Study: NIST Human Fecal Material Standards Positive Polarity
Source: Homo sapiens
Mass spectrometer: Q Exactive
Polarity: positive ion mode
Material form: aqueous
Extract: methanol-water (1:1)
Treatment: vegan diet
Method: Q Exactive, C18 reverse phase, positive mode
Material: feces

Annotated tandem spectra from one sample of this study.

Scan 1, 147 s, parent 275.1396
1. (55.0548;5) [C4H7+]
2. (84.0810;43) [C5H10N+]
3. (100.0759;11) [C5H10NO+]
4. (101.0600;17) [C5H9O2+]
5. (112.0760;99) [C6H10NO+]
6. (113.0793;7)
7. (130.0657;25) [C9H8N+]
8. (130.0868;76) [C6H12NO2+]
9. (131.0686;4)
10. (131.0899;5)
11. (140.0712;100) [C7H10NO2+]
12. (141.0744;9)
13. (157.0765;5) [C10H9N2+]
14. (159.0920;35) [C10H11N2+]
15. (184.0764;14) [C12H10NO+ (loss of C3H9NO2)]
16. (202.0870;35) [C12H12NO2+ (loss of C3H7NO)]
17. (203.0905;5)
18. (239.1181;5) [C15H15N2O+ (loss of 2 H2O)]
19. (257.1288;43) [C15H17N2O2+ (loss of H2O)]
20. (258.1334;9)
21. (275.1395;21) [precursor]
ID: Likely formula C15H18N2O3 ([M+H]+, ion C15H19N2O3+). Estimated probability 0.91.

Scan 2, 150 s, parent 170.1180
1. (55.0549;7) [C4H7+]
2. (67.0547;10) [C5H7+]
3. (69.0704;12) [C5H9+]
4. (82.0655;10) [C5H8N+ (loss of C4H8O2)]
5. (83.0858;7) [C6H11+ (loss of C3H5NO2)]
6. (85.0651;30) [C5H9O+ (loss of C4H7NO)]
7. (89.0712;5)
8. (93.0701;10) [C7H9+ (loss of C2H7NO2)]
9. (95.0858;36) [C7H11+ (loss of C2H5NO2)]
10. (96.0446;7) [C5H6NO+ (loss of C4H10O)]
11. (96.0810;6) [C6H10N+ (loss of C3H6O2)]
12. (97.0651;13) [C6H9O+ (loss of C3H7NO)]
13. (110.0604;58) [C6H8NO+ (loss of C3H8O)]
14. (110.0968;48) [C7H12N+ (loss of C2H4O2)]
15. (113.0965;7) [C7H13O+ (loss of C2H3NO)]
16. (127.1122;14) [C8H15O+ (loss of HNCO)]
17. (138.0919;100) [C8H12NO+ (loss of CH4O)]
18. (139.0953;9)
19. (140.1076;40) [C8H14NO+ (loss of CH2O)]
20. (141.1109;4)
21. (170.1180;62) [precursor]
ID: Ion formula C9H16NO2+; adduct and structure open. Estimated probability 1.00.

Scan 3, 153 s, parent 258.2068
1. (70.0656;4) [C4H8N+]
2. (72.0812;2) [C4H10N+]
3. (81.0701;2) [C6H9+]
4. (84.0811;2) [C5H10N+]
5. (86.0967;2) [C5H12N+]
6. (91.8873;2)
7. (95.0857;3) [C7H11+]
8. (101.0600;2) [C5H9O2+]
9. (216.0775;5)
10. (222.1858;6) [C14H24NO+ (loss of 2 H2O)]
11. (223.1891;2)
12. (226.1556;5)
13. (240.1963;35) [C14H26NO2+ (loss of H2O)]
14. (241.1997;7)
15. (258.2070;100) [precursor]
ID: Likely formula C14H27NO3 ([M+H]+, ion C14H28NO3+). Estimated probability 0.88.

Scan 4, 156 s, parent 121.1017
1. (56.9654;3)
2. (67.0547;26) [C5H7+ (loss of C4H6)]
3. (70.0131;12)
4. (79.0182;22)
5. (79.0546;68) [C6H7+ (loss of C3H6)]
6. (80.0580;4)
7. (88.0234;6)
8. (91.0546;3) [C7H7+ (loss of C2H6)]
9. (93.0702;75) [C7H9+ (loss of C2H4)]
10. (94.0735;4)
11. (105.0702;7) [C8H9+ (loss of CH4)]
12. (121.1016;100) [precursor]
ID: Ion formula C9H13+; adduct and structure open. Estimated probability 0.93.

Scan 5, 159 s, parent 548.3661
1. (87.0443;9) [C4H7O2+]
2. (89.0599;100) [C4H9O2+]
3. (90.0633;5)
4. (133.0865;69) [C6H13O3+]
5. (134.0898;4)
6. (177.1127;16) [C8H17O4+]
ID: Likely formula C24H50O12 ([M+NH4]+, ion C24H54NO12+). Likely class: Organooxygen compounds. Estimated probability 0.94.
Structure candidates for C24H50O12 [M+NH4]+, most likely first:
  CCOCCOCCOCCOCCOCCOCCOCCOCCOCCOCCOCCO (in silico) (13%)
  something else (87%)

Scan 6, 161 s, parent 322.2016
1. (55.0549;5) [C4H7+]
2. (101.0600;8) [C5H9O2+]
3. (124.0762;22) [C7H10NO+]
4. (136.0763;8) [C8H10NO+]
5. (164.0710;100) [C9H10NO2+]
6. (165.0745;6)
7. (182.0819;87) [C9H12NO3+]
8. (183.0853;6)
9. (204.1391;14) [C13H18NO+]
10. (222.1494;12) [C13H20NO2+]
11. (322.2018;46) [precursor]
ID: Ion formula C18H28NO4+; adduct and structure open. Estimated probability 1.00.

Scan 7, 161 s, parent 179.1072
1. (80.0498;4)
2. (89.0600;8)
3. (91.0545;19) [C7H7+ (loss of C4H8O2)]
4. (105.0703;5) [C8H9+ (loss of C3H6O2)]
5. (107.0706;5)
6. (111.9688;11)
7. (117.0704;5) [C9H9+ (loss of C2H6O2)]
8. (119.0860;100) [C9H11+ (loss of C2H4O2)]
9. (120.0892;11)
10. (121.1017;9) [C9H13+ (loss of C2H2O2)]
11. (133.1018;31) [C10H13+ (loss of CH2O2)]
12. (137.0968;13) [C9H13O+ (loss of C2H2O)]
13. (161.0965;15) [C11H13O+ (loss of H2O)]
14. (164.0710;10)
15. (179.1073;19) [precursor]
ID: Ion formula C11H15O2+; adduct and structure open. Estimated probability 1.00.

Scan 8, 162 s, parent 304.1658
1. (55.0548;3) [C4H7+]
2. (70.0655;2) [C4H8N+]
3. (72.0812;6) [C4H10N+]
4. (81.0701;2) [C6H9+]
5. (83.0858;2) [C6H11+]
6. (86.0966;7) [C5H12N+]
7. (90.9769;4)
8. (93.0701;2) [C7H9+]
9. (95.0857;3) [C7H11+]
10. (100.0759;5) [C5H10NO+]
11. (101.0599;7) [C5H9O2+]
12. (110.0715;2) [C5H8N3+]
13. (118.0866;2) [C5H12NO2+]
14. (120.0811;4) [C8H10N+]
15. (126.0917;2) [C7H12NO+]
16. (129.1028;2) [C6H13N2O+]
17. (130.0658;3) [C9H8N+]
18. (136.0762;4) [C8H10NO+]
19. (138.0920;5) [C8H12NO+]
20. (146.0274;4)
21. (160.0760;21) [C10H10NO+]
22. (164.0709;15) [C9H10NO2+]
23. (167.0819;4) [C8H11N2O2+]
24. (172.0635;2)
25. (180.1025;26) [C10H14NO2+]
26. (182.0818;8) [C9H12NO3+]
27. (188.0712;5) [C11H10NO2+]
28. (205.0979;2) [C11H13N2O2+ (loss of C5H9NO)]
29. (239.1707;4)
30. (248.1764;3) [C14H22N3O+ (loss of C2O2)]
31. (272.1160;5) [C15H16N2O3+•]
32. (287.1402;3) [C16H19N2O3+ (loss of NH3)]
33. (288.1230;4)
34. (289.1424;4) [C15H19N3O3+•]
35. (289.1556;4)
36. (304.1660;100) [precursor]
ID: Level 4: C16H21N3O3 | [M+H]+.

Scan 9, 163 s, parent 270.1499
1. (55.0548;15) [C4H7+]
2. (59.0497;3) [C3H7O+]
3. (81.0700;2) [C6H9+]
4. (83.0495;3) [C5H7O+]
5. (86.0967;3) [C5H12N+]
6. (91.8870;3)
7. (95.0858;4) [C7H11+]
8. (101.0600;23) [C5H9O2+]
9. (109.0649;2) [C7H9O+]
10. (111.0445;3) [C6H7O2+]
11. (116.0709;2) [C5H10NO2+]
12. (126.0920;2) [C7H12NO+]
13. (131.0864;2) [C10H11+]
14. (145.1013;2) [C11H13+]
15. (147.1174;3) [C11H15+]
16. (166.0865;3) [C9H12NO2+]
17. (170.0968;50) [C12H12N+]
18. (171.1002;9)
19. (172.0762;24) [C11H10NO+ (loss of C6H10O)]
20. (179.1071;3) [C11H15O2+ (loss of C6H5N)]
21. (180.1026;2) [C10H14NO2+ (loss of C7H6)]
22. (191.0708;3)
23. (209.0814;7)
24. (217.1590;2)
25. (224.1289;2)
26. (235.1693;3)
27. (237.0762;3)
28. (270.1493;100) [precursor]
ID: Ion formula C17H20NO2+; adduct and structure open. Estimated probability 1.00.
Structure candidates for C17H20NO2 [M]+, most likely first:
  O=C(O)CCCC[n+]1ccc(Cc2ccccc2)cc1 (in silico) (6%)
  Cc1cc(-c2ccccc2)cc[n+]1CCCCC(=O)O (in silico) (4%)
  O=C(O)CCCC[n+]1cccc(Cc2ccccc2)c1 (in silico) (3%)
  something else (87%)

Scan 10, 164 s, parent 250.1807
1. (55.0548;14) [C4H7+]
2. (59.0497;27) [C3H7O+]
3. (83.0494;3) [C5H7O+]
4. (101.0600;23) [C5H9O2+]
5. (117.0913;4) [C6H13O2+]
6. (150.1282;61) [C10H16N+]
7. (151.1315;6)
8. (204.1027;3)
9. (235.1084;3)
10. (250.1806;100) [precursor]
ID: Ion formula C15H24NO2+; adduct and structure open. Estimated probability 1.00.

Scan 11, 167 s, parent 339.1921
1. (55.0549;12) [C4H7+]
2. (70.0656;8) [C4H8N+]
3. (74.0242;16) [C2H4NO2+]
4. (83.0858;34) [C6H11+]
5. (86.0604;18) [C4H8NO+]
6. (86.0966;8) [C5H12N+]
7. (97.0651;9) [C6H9O+]
8. (105.0703;9) [C8H9+]
9. (122.0604;14) [C7H8NO+]
10. (124.0762;10) [C7H10NO+]
11. (126.0919;100) [C7H12NO+]
12. (130.0868;29) [C6H12NO2+]
13. (136.0762;7) [C8H10NO+]
14. (138.0919;30) [C8H12NO+]
15. (140.1075;16) [C8H14NO+]
16. (147.1172;33) [C11H15+]
17. (150.0555;31) [C8H8NO2+]
18. (152.0711;68) [C8H10NO2+]
19. (153.0746;7)
20. (164.0709;49) [C9H10NO2+]
21. (165.1278;8) [C11H17O+]
22. (180.1024;9) [C10H14NO2+]
23. (182.0820;51) [C9H12NO3+]
24. (184.0974;15) [C9H14NO3+]
25. (193.1232;21) [C12H17O2+]
26. (196.0975;37) [C10H14NO3+]
27. (197.1011;8)
28. (212.1291;14) [C11H18NO3+]
29. (214.1081;54) [C10H16NO4+]
30. (215.1115;8)
31. (289.1553;79) [C16H21N2O3+ (loss of CH6O2)]
32. (290.1588;17)
33. (307.1663;29) [C16H23N2O4+ (loss of CH4O)]
34. (308.1699;10)
35. (321.1819;7) [C17H25N2O4+ (loss of H2O)]
36. (339.1935;8) [precursor]
ID: Best formula C17H26N2O5 as [M+H]+; not identified further.

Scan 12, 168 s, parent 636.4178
1. (87.0443;14) [C4H7O2+]
2. (89.0599;100) [C4H9O2+]
3. (133.0865;59) [C6H13O3+]
4. (177.1127;13) [C8H17O4+]
ID: Likely formula C28H58O14 ([M+NH4]+, ion C28H62NO14+). Likely class: Organooxygen compounds. Estimated probability 0.94.
Structure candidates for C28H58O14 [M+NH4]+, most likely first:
  CCOCCOCCOCCOCCOCCOCCOCCOCCOCCOCCOCCOCCOCCO (19%)
  OCCOCCOCCOCCOCCOCCOCCCCOCCOCCOCCOCCOCCOCCO (in silico) (13%)
  something else (68%)

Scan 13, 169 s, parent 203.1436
1. (119.0860;78) [C9H11+ (loss of C5H8O)]
2. (120.0894;7)
3. (159.1172;100) [C12H15+ (loss of C2H4O)]
4. (160.1205;14)
5. (203.1438;15) [precursor]
ID: Ion formula C14H19O+; adduct and structure open. Estimated probability 0.99.

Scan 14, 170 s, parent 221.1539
1. (69.0704;26) [C5H9+]
2. (73.0289;6) [C3H5O2+]
3. (73.0653;32) [C4H9O+]
4. (81.0703;7) [C6H9+]
5. (89.0600;8)
6. (90.9769;7)
7. (93.0701;9) [C7H9+]
8. (95.0858;17) [C7H11+]
9. (97.0651;8) [C6H9O+]
10. (105.0702;6) [C8H9+]
11. (107.0858;8) [C8H11+]
12. (109.1016;5) [C8H13+]
13. (115.0758;48) [C6H11O2+]
14. (119.0860;63) [C9H11+]
15. (120.0893;6)
16. (121.1017;10) [C9H13+]
17. (123.1173;5) [C9H15+ (loss of C5H6O2)]
18. (133.1017;7) [C10H13+ (loss of C4H8O2)]
19. (159.1172;100) [C12H15+ (loss of C2H6O2)]
20. (160.1206;14)
21. (161.1329;24) [C12H17+ (loss of C2H4O2)]
22. (162.1362;5)
23. (175.1487;9) [C13H19+ (loss of CH2O2)]
24. (185.1335;6) [C14H17+ (loss of 2 H2O)]
25. (203.1438;13) [C14H19O+ (loss of H2O)]
26. (204.1472;4)
ID: Ion formula C14H21O2+; adduct and structure open. Estimated probability 1.00.

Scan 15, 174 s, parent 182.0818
1. (72.9375;4)
2. (113.9641;32)
3. (136.0763;86) [C8H10NO+ (loss of CH2O2)]
4. (137.0796;7)
5. (141.9591;8)
6. (164.0709;100) [C9H10NO2+ (loss of H2O)]
7. (165.0744;11)
ID: Likely formula C9H11NO3 ([M+H]+, ion C9H12NO3+). Estimated probability 0.90.

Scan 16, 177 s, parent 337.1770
1. (83.0858;5) [C6H11+]
2. (94.0654;9) [C6H8N+]
3. (124.0762;12) [C7H10NO+]
4. (126.0918;15) [C7H12NO+]
5. (136.0764;16) [C8H10NO+]
6. (138.0919;8) [C8H12NO+]
7. (148.0762;26) [C9H10NO+]
8. (150.0917;8) [C9H12NO+]
9. (152.0710;9) [C8H10NO2+]
10. (154.0868;12) [C8H12NO2+]
11. (164.0710;100) [C9H10NO2+]
12. (165.0745;9)
13. (166.0867;47) [C9H12NO2+]
14. (167.0901;6)
15. (182.0819;88) [C9H12NO3+]
16. (183.0853;9)
17. (194.0820;18) [C10H12NO3+]
18. (212.0927;5) [C10H14NO4+]
19. (219.1135;5) [C12H15N2O2+]
20. (231.1497;8) [C14H19N2O+]
21. (273.1603;11) [C16H21N2O2+ (loss of CH2O2 + H2O)]
22. (291.1710;8) [C16H23N2O3+ (loss of CH2O2)]
23. (305.1500;5) [C16H21N2O4+ (loss of CH4O)]
24. (319.1661;7) [C17H23N2O4+ (loss of H2O)]
ID: Likely formula C17H24N2O5 ([M+H]+, ion C17H25N2O5+). Estimated probability 0.81.

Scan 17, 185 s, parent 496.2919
1. (69.0704;22) [C5H9+]
2. (99.0443;26) [C5H7O2+]
3. (109.1015;14) [C8H13+]
4. (119.0860;14) [C9H11+]
5. (121.1017;21) [C9H13+]
6. (147.1174;14) [C11H15+]
7. (149.0965;30) [C10H13O+]
8. (171.1173;14) [C13H15+]
9. (175.1123;14) [C12H15O+]
10. (180.1024;16) [C10H14NO2+]
11. (187.1126;13) [C13H15O+]
12. (191.1075;23) [C12H15O2+]
13. (213.1281;14) [C15H17O+]
14. (295.2067;24)
15. (297.1497;14)
16. (323.2012;17)
17. (327.2321;26) [C22H31O2+]
18. (337.2167;31) [C23H29O2+]
19. (341.2120;27)
20. (347.2014;16) [C24H27O2+]
21. (355.2277;42) [C23H31O3+]
22. (356.2310;13)
23. (361.2172;16) [C25H29O2+]
24. (365.2124;39) [C24H29O3+]
25. (379.2277;24) [C25H31O3+]
26. (383.2225;100) [C24H31O4+]
27. (384.2258;26)
28. (397.2381;43) [C25H33O4+ (loss of CH9NO4)]
29. (401.2331;46) [C24H33O5+ (loss of C2H9NO3)]
30. (402.2365;17)
31. (407.2228;26) [C26H31O4+ (loss of H11NO4)]
32. (415.2483;32) [C25H35O5+ (loss of CH7NO3)]
33. (425.2329;59) [C26H33O5+ (loss of H9NO3)]
34. (426.2359;15)
35. (443.2437;61) [C26H35O6+ (loss of 2 H2O + NH3)]
36. (444.2477;25)
ID: Likely formula C26H38O8 ([M+NH4]+, ion C26H42NO8+). Estimated probability 0.98.
Structure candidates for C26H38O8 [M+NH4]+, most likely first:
  C=C1CC2C(C)(CCC(=O)O)C(C(C)(C)O)CCC2(C)C2C(=O)OC(C)(C(=O)OC)C(=O)C12C (11%)
  C=C1CC2C(C)(CCC(=O)O)C(C(C)(C)O)CCC2(C)C2(C(=O)OC)C(=O)C(C)(O)C(=O)C12C (6%)
  something else (83%)

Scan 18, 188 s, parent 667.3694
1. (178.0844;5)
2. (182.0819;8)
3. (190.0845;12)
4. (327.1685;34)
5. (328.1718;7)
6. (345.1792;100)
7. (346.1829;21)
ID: No annotation.
